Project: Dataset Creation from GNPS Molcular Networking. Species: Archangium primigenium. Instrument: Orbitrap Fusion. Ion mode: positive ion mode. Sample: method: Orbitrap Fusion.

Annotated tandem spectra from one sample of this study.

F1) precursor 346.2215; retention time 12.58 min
strong (>30%): 106.049 [C3H8NO3+]
medium (5-30%): 323.166 60.044 [C2H6NO+] 70.065 [C4H8N+] 57.070 [C4H9+] 223.168 [C14H23O2+] 69.070 [C5H9+] 310.200 [C17H28NO4+ (2 H2O lost)] 95.085 [C7H11+] 135.117 [C10H15+] 88.039 [C3H6NO2+] 301.144 214.122 [C14H16NO+] 328.211 [C17H30NO5+ (H2O lost)] 109.101 [C8H13+] 81.069 [C6H9+] 71.085 [C5H11+] 212.085 201.101 133.100 [C10H13+] 222.096 [C8H16NO6+] 71.049 [C4H7O+] 86.096 [C5H12N+] 323.669 311.148 116.070 [C5H10NO2+] 174.105 91.955
weak (<5%): 95.937 241.847 269.875 88.923
Call: Ion C17H32NO6+, likely [M+H]+ of C17H31NO6; structure open. (p = 0.97)

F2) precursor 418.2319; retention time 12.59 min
strong (>30%): 229.154 [C11H21N2O3+] 70.065 [C4H8N+] 149.023 [C8H5O3+]
medium (5-30%): 71.085 [C5H11+] 263.139 [C14H19N2O3+] 85.101 [C6H13+] 215.138 [C10H19N2O3+] 57.070 [C4H9+] 120.080 [C8H10N+] 116.070 [C5H10NO2+] 248.900 230.157
weak (<5%): 86.096 [C5H12N+] 162.091 [C10H12NO+]
Call: Ion C22H32N3O5+, likely [M+H]+ of C22H31N3O5; structure open. (p = 1.00)

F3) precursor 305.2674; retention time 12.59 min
strong (>30%): 89.059 57.070 [C4H9+] 253.880 71.085 [C5H11+] 85.101 [C6H13+] 111.116 [C8H15+] 87.044 [C4H7O2+] 230.060 199.169
medium (5-30%): 69.070 [C5H9+] 251.200 107.070 [C4H11O3+] 59.049 [C3H7O+] 235.870 208.002 151.096 [C6H15O4+] 227.200 [C14H27O2+ (C3H10O2 lost)] 133.086 95.085 [C7H11+] 109.101 [C8H13+] 248.071 71.049 [C4H7O+] 276.895 81.070 [C6H9+] 217.880 86.096 191.880 97.101 [C7H13+] 73.028 [C3H5O2+] 125.096 [C8H13O+] 112.120 83.085 [C6H11+] 254.883 70.065 85.065 [C5H9O+] 259.081
Call: Ion C17H37O4+, likely [M+H]+ of C17H36O4; structure open. (p = 0.97).
Candidates for C17H36O4 [M+H]+, with the chance of each: 2-[2-(2-undecoxyethoxy)ethoxy]ethanol, CCCCCCCCCCCOCCOCCOCCO 0.16 | other 0.84

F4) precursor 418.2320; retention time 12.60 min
strong (>30%): 229.154 [C11H21N2O3+] 70.065 [C4H8N+] 149.023 [C8H5O3+]
medium (5-30%): 71.085 [C5H11+] 85.101 [C6H13+] 57.070 [C4H9+] 215.138 [C10H19N2O3+] 120.080 [C8H10N+] 263.138 [C14H19N2O3+] 116.070 [C5H10NO2+] 162.091 [C10H12NO+] 230.157 248.900
Call: Ion C22H32N3O5+, likely [M+H]+ of C22H31N3O5; structure open. (p = 1.00)

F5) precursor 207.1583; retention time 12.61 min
strong (>30%): 73.065 [C4H9O+]
medium (5-30%): 59.049 [C3H7O+] 130.966 131.950 57.033 [C3H5O+]
Call: Ion C10H23O4+, likely [M+H]+ of C10H22O4; structure open. (p = 0.99).
Candidates for C10H22O4 [M+H]+, with the chance of each: COCC(C)OCC(C)OCC(C)O 0.37 | 2-[2-(2-methoxypropoxy)propoxy]propan-1-ol, COC(C)COC(C)COC(C)CO 0.07 | 1-[2-(2-methoxypropoxy)propoxy]propan-2-ol, COC(C)COC(C)COCC(C)O 0.05 | other 0.51

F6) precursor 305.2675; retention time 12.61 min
strong (>30%): 89.059 57.070 [C4H9+] 253.880 111.116 [C8H15+] 71.085 [C5H11+] 85.101 [C6H13+] 87.044 [C4H7O2+] 199.169
medium (5-30%): 230.059 251.200 69.070 [C5H9+] 227.200 [C14H27O2+ (C3H10O2 lost)] 95.085 [C7H11+] 107.070 [C4H11O3+] 235.870 208.002 151.096 [C6H15O4+] 109.101 [C8H13+] 133.086 267.975 59.049 [C3H7O+] 276.896 81.070 [C6H9+] 264.872 248.070 71.049 [C4H7O+] 249.964 112.120 267.895 236.899 221.876 70.065 115.075 [C6H11O2+] 86.096 119.085 [C9H11+] 123.081 [C8H11O+]
Call: Ion C17H37O4+, likely [M+H]+ of C17H36O4; structure open. (p = 0.97).
Candidates for C17H36O4 [M+H]+, with the chance of each: 2-[2-(2-undecoxyethoxy)ethoxy]ethanol, CCCCCCCCCCCOCCOCCOCCO 0.16 | other 0.84

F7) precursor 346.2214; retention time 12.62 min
strong (>30%): 106.050 [C3H8NO3+]
medium (5-30%): 60.044 [C2H6NO+] 70.065 [C4H8N+] 323.167 223.169 [C14H23O2+] 310.200 [C17H28NO4+ (2 H2O lost)] 86.096 [C5H12N+] 57.070 [C4H9+] 214.122 [C14H16NO+] 328.210 [C17H30NO5+ (H2O lost)] 135.116 [C10H15+] 153.127 [C10H17O+] 323.669 291.066 85.101 [C6H13+] 69.070 [C5H9+] 81.070 [C6H9+] 149.132 [C11H17+] 71.049 [C4H7O+] 283.823 95.085 [C7H11+] 217.143 [C11H21O4+] 57.033 [C3H5O+] 92.103 184.076 [C12H10NO+] 196.988 62.925 241.969 254.897 97.108
Call: Ion C17H32NO6+, likely [M+H]+ of C17H31NO6; structure open. Class: Carboxylic acids and derivatives. (p = 0.97)

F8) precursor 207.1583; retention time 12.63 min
strong (>30%): 73.065 [C4H9O+]
medium (5-30%): 59.049 [C3H7O+] 130.966 131.950 57.033 [C3H5O+]
Call: Ion C10H23O4+, likely [M+H]+ of C10H22O4; structure open. (p = 0.99).
Candidates for C10H22O4 [M+H]+, with the chance of each: COCC(C)OCC(C)OCC(C)O 0.37 | 2-[2-(2-methoxypropoxy)propoxy]propan-1-ol, COC(C)COC(C)COC(C)CO 0.07 | 1-[2-(2-methoxypropoxy)propoxy]propan-2-ol, COC(C)COC(C)COCC(C)O 0.05 | other 0.51
